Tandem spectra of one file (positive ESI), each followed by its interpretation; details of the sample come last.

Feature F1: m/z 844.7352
- vs [70-100%]: 573.4843 [C37H65O4+]
- s [30-70%]: 547.4689 [C35H63O4+], 827.6738
- m [10-30%]: 545.4985, 601.5107
- w [0-10%]: 809.6967 [C53H93O5+], 575.4521
Annotation: Lipid: TG 50:4 (C53H94O6, [M+NH4]+). Only the total of carbons and double bonds is known. RT 26.5 min.

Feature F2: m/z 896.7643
- vs [70-100%]: 600.5063, 599.5032 [C39H67O4+]
- m [10-30%]: 263.2367 [C18H31O+], 95.0852 [C7H11+], 109.1010 [C8H13+], 123.1167 [C9H15+]
- w [0-10%]: 121.1010 [C9H13+], 93.0696 [C7H9+], 264.2402, 337.2735 [C21H37O3+]
Annotation: Level 3: TG 54:6 | C57H98O6 | [M+NH4]+. RT 26.6 min.

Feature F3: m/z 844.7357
- vs [70-100%]: 547.4713 [C35H63O4+]
- s [30-70%]: 599.5027 [C39H67O4+], 573.4869 [C37H65O4+]
- m [10-30%]: 549.4871 [C35H65O4+], 95.0851 [C7H11+], 571.4709 [C37H63O4+], 263.2365 [C18H31O+], 109.1008 [C8H13+], 545.4559 [C35H61O4+], 121.1009 [C9H13+]
Annotation: [M+NH4]+ of TG 50:4, C53H94O6 (rule-based lipid annotation). Only the total of carbons and double bonds is known. RT 26.6 min.

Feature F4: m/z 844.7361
- vs [70-100%]: 549.4875 [C35H65O4+]
- s [30-70%]: 571.4713 [C37H63O4+], 573.4874 [C37H65O4+], 547.4716 [C35H63O4+], 95.0851 [C7H11+]
- m [10-30%]: 121.1010 [C9H13+], 545.4562 [C35H61O4+], 599.5036 [C39H67O4+], 109.1010 [C8H13+], 575.5026 [C37H67O4+]
Annotation: Level 3: TG 50:4 | C53H94O6 | [M+NH4]+. RT 26.7 min.

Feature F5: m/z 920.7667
- vs [70-100%]: 599.5032 [C39H67O4+]
- s [30-70%]: 337.2733 [C21H37O3+], 623.5027 [C41H67O4+], 95.0851 [C7H11+], 601.5184 [C39H69O4+], 203.1793 [C15H23+], 121.1009 [C9H13+]
- m [10-30%]: 133.1011 [C10H13+], 109.1009 [C8H13+], 119.0853 [C9H11+]
Annotation: triacylglycerol; TG 56:8; C59H98O6; [M+NH4]+. RT 26.5 min.

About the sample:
Instrument: LTQ Velos ETD
Sample: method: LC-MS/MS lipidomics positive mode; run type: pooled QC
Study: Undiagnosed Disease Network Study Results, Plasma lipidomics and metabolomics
